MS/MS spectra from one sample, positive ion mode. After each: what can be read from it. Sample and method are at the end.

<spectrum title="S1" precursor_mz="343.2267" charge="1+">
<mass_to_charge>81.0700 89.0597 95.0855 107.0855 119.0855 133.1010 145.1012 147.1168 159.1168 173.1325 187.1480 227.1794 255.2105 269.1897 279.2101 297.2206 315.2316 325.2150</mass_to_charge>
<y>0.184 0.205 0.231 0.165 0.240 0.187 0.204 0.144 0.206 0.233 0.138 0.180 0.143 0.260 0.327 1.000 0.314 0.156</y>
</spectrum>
The ion is C22H31O3+. Confidence 1.00. tR 298 s.
Fragment ions: 325.2150 C22H29O2+ (loss of H2O); 315.2316 C21H31O2+ (loss of CO); 297.2206 C21H29O+ (loss of CH2O2); 279.2101 C21H27+ (loss of CH2O2 + H2O); 269.1897 C19H25O+ (loss of C3H6O2); 255.2105 C19H27+ (loss of C3H4O3); 227.1794 C17H23+ (loss of C5H8O3); 187.1480 C14H19+ (loss of C8H12O3); 173.1325 C13H17+ (loss of C9H14O3); 159.1168 C12H15+ (loss of C10H16O3); 147.1168 C11H15+ (loss of C11H16O3); 145.1012 C11H13+ (loss of C11H18O3); 119.0855 C9H11+; 107.0855 C8H11+; 95.0855 C7H11+; 81.0700 C6H9+

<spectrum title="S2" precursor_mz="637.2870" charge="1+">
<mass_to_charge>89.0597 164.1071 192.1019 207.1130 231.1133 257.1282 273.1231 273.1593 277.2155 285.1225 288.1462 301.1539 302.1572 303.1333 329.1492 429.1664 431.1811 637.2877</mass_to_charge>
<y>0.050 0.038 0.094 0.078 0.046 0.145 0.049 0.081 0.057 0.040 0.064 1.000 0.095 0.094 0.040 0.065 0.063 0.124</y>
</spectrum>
No confident match or formula. tR 299 s.

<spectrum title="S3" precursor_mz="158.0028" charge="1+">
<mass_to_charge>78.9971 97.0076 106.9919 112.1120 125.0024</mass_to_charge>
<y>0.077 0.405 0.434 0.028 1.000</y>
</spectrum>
No confident match or formula. tR 299 s.

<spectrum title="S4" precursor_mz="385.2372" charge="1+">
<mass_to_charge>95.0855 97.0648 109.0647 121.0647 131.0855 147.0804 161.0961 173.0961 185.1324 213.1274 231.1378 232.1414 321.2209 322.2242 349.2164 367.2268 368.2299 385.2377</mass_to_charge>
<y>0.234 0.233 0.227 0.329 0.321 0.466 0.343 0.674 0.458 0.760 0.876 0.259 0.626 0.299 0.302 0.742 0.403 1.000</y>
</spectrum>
Best ion formula, uncertain: C24H33O4+. Confidence 0.80. tR 301 s.
Fragment ions: 385.2377 precursor; 367.2268 C24H31O3+ (loss of H2O); 349.2164 C24H29O2+ (loss of 2 H2O); 321.2209 C23H29O+ (loss of CH2O2 + H2O); 231.1378 C15H19O2+ (loss of C9H14O2); 213.1274 C15H17O+ (loss of C9H16O3); 185.1324 C14H17+; 173.0961 C12H13O+; 161.0961 C11H13O+; 147.0804 C10H11O+; 131.0855 C10H11+; 121.0647 C8H9O+; 109.0647 C7H9O+; 97.0648 C6H9O+; 95.0855 C7H11+

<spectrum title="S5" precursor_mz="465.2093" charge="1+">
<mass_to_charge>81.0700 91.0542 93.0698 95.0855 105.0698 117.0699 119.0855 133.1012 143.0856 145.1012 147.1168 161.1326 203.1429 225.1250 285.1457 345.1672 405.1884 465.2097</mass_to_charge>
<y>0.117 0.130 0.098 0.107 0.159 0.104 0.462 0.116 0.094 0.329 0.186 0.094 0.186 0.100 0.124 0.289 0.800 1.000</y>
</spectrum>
Likely formula C22H34O9 ([M+Na]+, ion C22H34NaO9+). Confidence 0.98. tR 302 s.
Fragment ions: 465.2097 precursor; 405.1884 C20H30NaO7+ (loss of C2H4O2); 345.1672 C18H26NaO5+ (loss of C4H8O4); 285.1457 C16H22NaO3+ (loss of C6H12O6); 225.1250 C14H18NaO+; 203.1429 C14H19O+; 161.1326 C12H17+; 147.1168 C11H15+; 145.1012 C11H13+; 143.0856 C11H11+; 119.0855 C9H11+; 117.0699 C9H9+; 105.0698 C8H9+; 95.0855 C7H11+; 93.0698 C7H9+; 91.0542 C7H7+; 81.0700 C6H9+

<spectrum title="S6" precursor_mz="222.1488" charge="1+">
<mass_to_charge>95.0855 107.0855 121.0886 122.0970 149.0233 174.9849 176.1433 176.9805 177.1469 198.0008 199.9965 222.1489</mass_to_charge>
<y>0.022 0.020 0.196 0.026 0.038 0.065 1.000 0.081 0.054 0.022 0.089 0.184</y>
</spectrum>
The ion is C13H20NO2+. Confidence 1.00. tR 302 s.
Fragment ions: 222.1489 precursor; 176.1433 C12H18N+ (loss of CH2O2); 121.0886 C8H11N+•

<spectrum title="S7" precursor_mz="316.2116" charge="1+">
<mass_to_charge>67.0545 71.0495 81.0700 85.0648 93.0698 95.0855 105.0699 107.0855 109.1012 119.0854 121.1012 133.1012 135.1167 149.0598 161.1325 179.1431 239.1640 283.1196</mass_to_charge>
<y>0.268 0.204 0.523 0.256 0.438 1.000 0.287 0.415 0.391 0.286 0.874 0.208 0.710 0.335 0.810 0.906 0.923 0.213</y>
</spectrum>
Likely formula C16H26O5 ([M+NH4]+, ion C16H30NO5+). Confidence 0.98. tR 303 s.
Fragment ions: 239.1640 C14H23O3+ (loss of C2H7NO2); 179.1431 C12H19O+ (loss of C4H11NO4); 161.1325 C12H17+ (loss of C4H13NO5); 149.0598 C9H9O2+ (loss of C7H21NO3); 135.1167 C10H15+ (loss of C6H15NO5); 121.1012 C9H13+ (loss of C7H17NO5); 119.0854 C9H11+ (loss of C7H19NO5); 109.1012 C8H13+; 107.0855 C8H11+; 105.0699 C8H9+; 95.0855 C7H11+; 93.0698 C7H9+; 85.0648 C5H9O+; 81.0700 C6H9+; 71.0495 C4H7O+; 67.0545 C5H7+

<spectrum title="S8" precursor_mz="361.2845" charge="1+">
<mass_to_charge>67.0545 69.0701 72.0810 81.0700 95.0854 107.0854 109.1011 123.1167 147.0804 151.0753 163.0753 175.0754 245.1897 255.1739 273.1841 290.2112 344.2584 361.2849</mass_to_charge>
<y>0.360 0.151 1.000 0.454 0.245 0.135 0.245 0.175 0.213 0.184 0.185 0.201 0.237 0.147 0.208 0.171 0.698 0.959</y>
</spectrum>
The ion is C22H37N2O2+. Confidence 0.99. tR 303 s.
Fragment ions: 361.2849 precursor; 344.2584 C22H34NO2+ (loss of NH3); 290.2112 C18H28NO2+ (loss of C4H9N); 273.1841 C18H25O2+ (loss of C4H12N2); 245.1897 C17H25O+ (loss of C5H12N2O); 175.0754 C11H11O2+ (loss of C11H26N2); 163.0753 C10H11O2+ (loss of C12H26N2); 151.0753 C9H11O2+; 147.0804 C10H11O+; 123.1167 C9H15+; 109.1011 C8H13+; 107.0854 C8H11+; 95.0854 C7H11+; 81.0700 C6H9+; 72.0810 C4H10N+; 69.0701 C5H9+; 67.0545 C5H7+

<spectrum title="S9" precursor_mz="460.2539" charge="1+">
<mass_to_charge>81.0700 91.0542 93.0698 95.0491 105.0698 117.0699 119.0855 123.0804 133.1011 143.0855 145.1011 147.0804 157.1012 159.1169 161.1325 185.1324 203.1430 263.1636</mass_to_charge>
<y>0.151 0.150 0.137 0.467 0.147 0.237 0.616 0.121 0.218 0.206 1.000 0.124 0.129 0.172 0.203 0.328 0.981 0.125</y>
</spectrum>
Likely formula C22H34O9 ([M+NH4]+, ion C22H38NO9+). Confidence 0.96. tR 304 s.
Fragment ions: 263.1636 C16H23O3+ (loss of C6H15NO6); 203.1430 C14H19O+; 185.1324 C14H17+; 161.1325 C12H17+; 159.1169 C12H15+; 157.1012 C12H13+; 147.0804 C10H11O+; 145.1011 C11H13+; 143.0855 C11H11+; 123.0804 C8H11O+; 119.0855 C9H11+; 117.0699 C9H9+; 105.0698 C8H9+; 95.0491 C6H7O+; 93.0698 C7H9+; 91.0542 C7H7+; 81.0700 C6H9+

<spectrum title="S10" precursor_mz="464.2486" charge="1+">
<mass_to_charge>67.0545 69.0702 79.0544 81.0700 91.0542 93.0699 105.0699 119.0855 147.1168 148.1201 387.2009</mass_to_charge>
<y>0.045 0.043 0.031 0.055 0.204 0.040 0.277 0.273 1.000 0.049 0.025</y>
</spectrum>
Likely formula C21H34O10 ([M+NH4]+, ion C21H38NO10+). Confidence 0.95. tR 307 s.
Fragment ions: 147.1168 C11H15+; 119.0855 C9H11+; 105.0699 C8H9+; 91.0542 C7H7+; 81.0700 C6H9+; 69.0702 C5H9+; 67.0545 C5H7+

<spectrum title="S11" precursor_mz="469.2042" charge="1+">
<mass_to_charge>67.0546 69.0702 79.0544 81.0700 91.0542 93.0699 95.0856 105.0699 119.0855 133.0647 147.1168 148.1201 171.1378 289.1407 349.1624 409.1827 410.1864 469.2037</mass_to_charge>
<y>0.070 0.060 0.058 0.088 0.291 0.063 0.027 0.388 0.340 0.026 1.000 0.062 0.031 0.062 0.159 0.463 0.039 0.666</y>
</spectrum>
Likely formula C21H34O10 ([M+Na]+, ion C21H34NaO10+). Confidence 0.93. tR 309 s.
Fragment ions: 469.2037 precursor; 409.1827 C19H30NaO8+ (loss of C2H4O2); 349.1624 C17H26NaO6+ (loss of C4H8O4); 289.1407 C15H22NaO4+ (loss of C6H12O6); 147.1168 C11H15+; 119.0855 C9H11+; 105.0699 C8H9+; 93.0699 C7H9+; 91.0542 C7H7+; 81.0700 C6H9+; 79.0544 C6H7+; 69.0702 C5H9+; 67.0546 C5H7+

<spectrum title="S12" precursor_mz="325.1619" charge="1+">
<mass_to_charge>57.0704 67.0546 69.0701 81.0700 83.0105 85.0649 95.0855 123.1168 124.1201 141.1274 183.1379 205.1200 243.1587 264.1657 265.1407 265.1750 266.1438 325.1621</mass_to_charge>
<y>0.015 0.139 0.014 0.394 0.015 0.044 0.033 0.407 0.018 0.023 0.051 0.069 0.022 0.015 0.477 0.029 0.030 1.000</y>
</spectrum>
Likely formula C15H26O6 ([M+Na]+, ion C15H26NaO6+). Confidence 0.99. tR 309 s.
Ranked candidates for C15H26O6 [M+Na]+: (3,6-diacetyloxy-2,4-dimethylheptyl) acetate, CC(=O)OCC(C)C(OC(C)=O)C(C)CC(C)OC(C)=O (0.05); [(3R,4S,6R)-4,6-diacetyloxy-7-methyloctan-3-yl] acetate, CCC(OC(C)=O)C(CC(OC(C)=O)C(C)C)OC(C)=O (0.04); CCCCCC(OC(C)=O)C(CCOC(C)=O)OC(C)=O (in silico) (0.03); other (0.88)
Fragment ions: 325.1621 precursor; 265.1407 C13H22NaO4+ (loss of C2H4O2); 243.1587 C13H23O4+ (loss of C2H3NaO2); 205.1200 C11H18NaO2+ (loss of C4H8O4); 183.1379 C11H19O2+ (loss of C4H7NaO4); 141.1274 C9H17O+ (loss of C6H9NaO5); 123.1168 C9H15+; 95.0855 C7H11+; 85.0649 C5H9O+; 81.0700 C6H9+; 67.0546 C5H7+

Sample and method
Organism: Homo sapiens
MS platform: Q Exactive
Study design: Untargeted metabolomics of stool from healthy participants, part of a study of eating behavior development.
Method: C18 RP-UHPLC, Q Exactive, positive mode
Material: stool
Extract: ethanol-water (9:1)
Clinical group: healthy
Dataset: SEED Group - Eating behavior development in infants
Tags: Metabolomics
